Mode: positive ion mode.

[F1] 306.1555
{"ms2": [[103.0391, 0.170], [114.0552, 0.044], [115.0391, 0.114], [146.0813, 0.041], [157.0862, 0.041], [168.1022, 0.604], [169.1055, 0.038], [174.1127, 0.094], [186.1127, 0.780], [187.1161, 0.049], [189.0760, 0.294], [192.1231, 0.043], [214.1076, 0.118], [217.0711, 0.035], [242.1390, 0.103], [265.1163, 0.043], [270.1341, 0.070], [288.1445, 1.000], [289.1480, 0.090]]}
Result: C13H24NO7+; most likely C13H23NO7 as [M+H]+. No structure assigned. Eluted at 109 s.
Annotated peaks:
- 103.0391 C4H7O3+
- 114.0552 C5H8NO2+
- 115.0391 C5H7O3+
- 146.0813 C6H12NO3+
- 157.0862 C8H13O3+
- 168.1022 C9H14NO2+
- 174.1127 C8H16NO3+
- 186.1127 C9H16NO3+
- 189.0760 C8H13O5+
- 192.1231 C8H18NO4+
- 214.1076 C10H16NO4+ (C3H8O3 lost)
- 242.1390 C12H20NO4+ (CH2O2 + H2O lost)
- 270.1341 C13H20NO5+ (2 H2O lost)
- 288.1445 C13H22NO6+ (H2O lost)

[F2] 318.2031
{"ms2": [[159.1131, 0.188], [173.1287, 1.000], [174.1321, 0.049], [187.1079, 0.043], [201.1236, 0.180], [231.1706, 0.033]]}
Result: C14H28N3O5+; most likely C14H27N3O5 as [M+H]+. No structure assigned. Class: Carboxylic acids and derivatives. Eluted at 113 s.
Annotated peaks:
- 159.1131 C7H15N2O2+
- 173.1287 C8H17N2O2+
- 187.1079 C8H15N2O3+
- 201.1236 C9H17N2O3+
Possible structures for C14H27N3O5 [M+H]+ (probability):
- Ser-Leu-Val, CC(C)CC(NC(=O)C(N)CO)C(=O)NC(C(=O)O)C(C)C, p=0.19
- Ser-Ile-Val, CCC(C)C(NC(=O)C(N)CO)C(=O)NC(C(=O)O)C(C)C, p=0.11
- other, p=0.70

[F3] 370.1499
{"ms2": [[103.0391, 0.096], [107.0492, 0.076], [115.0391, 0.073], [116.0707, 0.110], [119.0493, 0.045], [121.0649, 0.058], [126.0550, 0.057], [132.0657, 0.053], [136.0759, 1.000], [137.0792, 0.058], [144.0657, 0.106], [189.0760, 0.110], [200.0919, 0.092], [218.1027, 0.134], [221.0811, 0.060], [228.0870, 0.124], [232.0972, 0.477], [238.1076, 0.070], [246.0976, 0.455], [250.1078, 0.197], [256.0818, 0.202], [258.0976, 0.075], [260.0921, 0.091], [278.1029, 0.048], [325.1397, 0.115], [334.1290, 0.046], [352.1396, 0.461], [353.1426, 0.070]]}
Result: Composition C17H24NO8+; not identified further. Eluted at 118 s.
Annotated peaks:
- 103.0391 C4H7O3+
- 107.0492 C7H7O+
- 115.0391 C5H7O3+
- 116.0707 C5H10NO2+
- 119.0493 C8H7O+
- 121.0649 C8H9O+
- 126.0550 C6H8NO2+
- 132.0657 C5H10NO3+
- 136.0759 C8H10NO+
- 144.0657 C6H10NO3+
- 189.0760 C8H13O5+
- 200.0919 C9H14NO4+
- 218.1027 C9H16NO5+
- 221.0811 C12H13O4+
- 228.0870 C10H14NO5+
- 232.0972 C13H14NO3+
- 238.1076 C12H16NO4+
- 246.0976 C10H16NO6+
- 250.1078 C13H16NO4+
- 256.0818 C11H14NO6+
- 258.0976 C11H16NO6+
- 260.0921 C14H14NO4+
- 278.1029 C14H16NO5+ (C3H8O3 lost)
- 334.1290 C17H20NO6+ (2 H2O lost)
- 352.1396 C17H22NO7+ (H2O lost)

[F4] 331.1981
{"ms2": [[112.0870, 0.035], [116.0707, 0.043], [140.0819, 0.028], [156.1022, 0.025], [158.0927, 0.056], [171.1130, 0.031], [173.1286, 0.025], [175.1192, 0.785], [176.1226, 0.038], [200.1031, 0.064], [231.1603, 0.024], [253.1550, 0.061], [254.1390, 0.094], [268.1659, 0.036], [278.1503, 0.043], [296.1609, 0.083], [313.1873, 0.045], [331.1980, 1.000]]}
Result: C14H27N4O5+; most likely C14H26N4O5 as [M+H]+. No structure assigned. Class: Carboxylic acids and derivatives. Eluted at 119 s.
Annotated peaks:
- 112.0870 C5H10N3+
- 116.0707 C5H10NO2+
- 158.0927 C6H12N3O2+
- 175.1192 C6H15N4O2+
- 200.1031 C8H14N3O3+
- 253.1550 C13H21N2O3+ (CH6N2O2 lost)
- 254.1390 C13H20NO4+ (CH7N3O lost)
- 268.1659 C13H22N3O3+ (CH5NO2 lost)
- 278.1503 C14H20N3O3+ (2 H2O + NH3 lost)
- 296.1609 C14H22N3O4+ (H2O + NH3 lost)
- 313.1873 C14H25N4O4+ (H2O lost)
- 331.1980 C14H27N4O5+ (precursor)

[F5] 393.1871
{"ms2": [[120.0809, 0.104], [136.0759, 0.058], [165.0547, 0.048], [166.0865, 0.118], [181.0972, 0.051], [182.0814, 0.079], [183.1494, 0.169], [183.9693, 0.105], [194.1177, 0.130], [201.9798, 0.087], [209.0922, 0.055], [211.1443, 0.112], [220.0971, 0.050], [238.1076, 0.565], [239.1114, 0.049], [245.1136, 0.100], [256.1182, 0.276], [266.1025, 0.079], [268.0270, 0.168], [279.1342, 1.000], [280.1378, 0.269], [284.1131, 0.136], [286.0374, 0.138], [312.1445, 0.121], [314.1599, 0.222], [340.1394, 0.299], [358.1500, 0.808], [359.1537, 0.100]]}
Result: Composition C16H29N2O9+; not identified further. Another ion of the same compound would help confirm this. Eluted at 131 s.
Annotated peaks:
- 136.0759 C8H10NO+
- 165.0547 C9H9O3+
- 166.0865 C9H12NO2+
- 181.0972 C9H13N2O2+
- 182.0814 C9H12NO3+
- 183.1494 C10H19N2O+
- 194.1177 C11H16NO2+
- 209.0922 C10H13N2O3+
- 211.1443 C11H19N2O2+
- 245.1136 C10H17N2O5+
- 256.1182 C12H18NO5+
- 266.1025 C13H16NO5+
- 279.1342 C14H19N2O4+
- 284.1131 C13H18NO6+
- 312.1445 C15H22NO6+ (CH7NO3 lost)
- 314.1599 C15H24NO6+ (CH5NO3 lost)
- 340.1394 C16H22NO7+ (2 H2O + NH3 lost)
- 358.1500 C16H24NO8+ (H2O + NH3 lost)

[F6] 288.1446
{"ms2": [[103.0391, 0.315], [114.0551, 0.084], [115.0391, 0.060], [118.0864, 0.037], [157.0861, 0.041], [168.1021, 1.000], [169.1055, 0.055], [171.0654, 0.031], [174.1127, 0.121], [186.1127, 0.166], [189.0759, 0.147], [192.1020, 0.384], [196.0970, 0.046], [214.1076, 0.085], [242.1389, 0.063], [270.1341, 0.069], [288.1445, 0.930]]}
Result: Composition C13H22NO6+; not identified further. Eluted at 132 s.
Annotated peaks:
- 103.0391 C4H7O3+
- 114.0551 C5H8NO2+
- 115.0391 C5H7O3+
- 157.0861 C8H13O3+
- 168.1021 C9H14NO2+
- 174.1127 C8H16NO3+
- 186.1127 C9H16NO3+
- 189.0759 C8H13O5+ (C5H9NO lost)
- 192.1020 C11H14NO2+ (C2H8O4 lost)
- 196.0970 C10H14NO3+ (C3H8O3 lost)
- 214.1076 C10H16NO4+ (C3H6O2 lost)
- 242.1389 C12H20NO4+ (CH2O2 lost)
- 270.1341 C13H20NO5+ (H2O lost)
- 288.1445 C13H22NO6+ (precursor)

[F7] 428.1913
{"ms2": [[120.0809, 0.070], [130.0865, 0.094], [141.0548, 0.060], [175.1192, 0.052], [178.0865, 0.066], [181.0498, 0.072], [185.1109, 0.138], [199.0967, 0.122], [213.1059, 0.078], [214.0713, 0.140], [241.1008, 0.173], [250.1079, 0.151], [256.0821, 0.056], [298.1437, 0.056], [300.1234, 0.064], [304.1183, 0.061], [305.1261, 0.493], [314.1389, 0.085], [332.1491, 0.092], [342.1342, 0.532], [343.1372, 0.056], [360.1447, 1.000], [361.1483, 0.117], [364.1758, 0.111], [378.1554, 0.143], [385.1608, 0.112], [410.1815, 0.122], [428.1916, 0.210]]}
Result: Level 4: C20H30NO9+. Eluted at 136 s.
Annotated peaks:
- 130.0865 C6H12NO2+
- 141.0548 C7H9O3+
- 178.0865 C10H12NO2+
- 181.0498 C9H9O4+
- 199.0967 C10H15O4+
- 214.0713 C9H12NO5+
- 250.1079 C13H16NO4+
- 256.0821 C11H14NO6+
- 298.1437 C18H20NO3+
- 300.1234 C17H18NO4+
- 305.1261 C16H19NO5+•
- 314.1389 C18H20NO4+
- 332.1491 C18H22NO5+ (C2H8O4 lost)
- 342.1342 C19H20NO5+ (CH10O4 lost)
- 360.1447 C19H22NO6+ (CH8O3 lost)
- 364.1758 C19H26NO6+ (CH2O2 + H2O lost)
- 378.1554 C19H24NO7+ (CH6O2 lost)
- 410.1815 C20H28NO8+ (H2O lost)
- 428.1916 C20H30NO9+ (precursor)

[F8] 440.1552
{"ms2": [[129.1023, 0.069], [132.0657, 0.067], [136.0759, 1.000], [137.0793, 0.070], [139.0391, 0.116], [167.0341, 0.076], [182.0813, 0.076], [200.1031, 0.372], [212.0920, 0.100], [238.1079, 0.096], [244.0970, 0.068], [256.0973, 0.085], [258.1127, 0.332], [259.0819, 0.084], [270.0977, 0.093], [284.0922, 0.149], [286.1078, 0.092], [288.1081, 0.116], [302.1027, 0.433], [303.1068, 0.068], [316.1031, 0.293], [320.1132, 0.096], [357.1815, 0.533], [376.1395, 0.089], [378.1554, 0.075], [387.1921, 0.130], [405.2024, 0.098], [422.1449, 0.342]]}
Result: C20H26NO10+; most likely C20H25NO10 as [M+H]+. No structure assigned. Eluted at 137 s.
Annotated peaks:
- 132.0657 C5H10NO3+
- 136.0759 C8H10NO+
- 139.0391 C7H7O3+
- 167.0341 C8H7O4+
- 182.0813 C9H12NO3+
- 212.0920 C10H14NO4+
- 238.1079 C12H16NO4+
- 244.0970 C14H14NO3+
- 256.0973 C15H14NO3+
- 258.1127 C15H16NO3+
- 259.0819 C11H15O7+
- 270.0977 C12H16NO6+
- 286.1078 C16H16NO4+
- 288.1081 C12H18NO7+
- 302.1027 C16H16NO5+
- 316.1031 C13H18NO8+
- 320.1132 C16H18NO6+
- 376.1395 C19H22NO7+ (CH2O2 + H2O lost)
- 378.1554 C19H24NO7+ (CH2O3 lost)
- 422.1449 C20H24NO9+ (H2O lost)

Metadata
Organism: Bradyrhizobium sp. CF659
MS platform: Q Exactive
Study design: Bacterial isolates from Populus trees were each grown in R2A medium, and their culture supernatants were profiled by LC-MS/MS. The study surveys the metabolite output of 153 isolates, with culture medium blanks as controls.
Medium: R2A
Material: culture supernatant
Strain: Bradyrhizobium sp. CF659
Method: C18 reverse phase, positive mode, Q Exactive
Extract: methanol-water (1:1)
Title: Populus trees 153 microbial isolates
MassIVE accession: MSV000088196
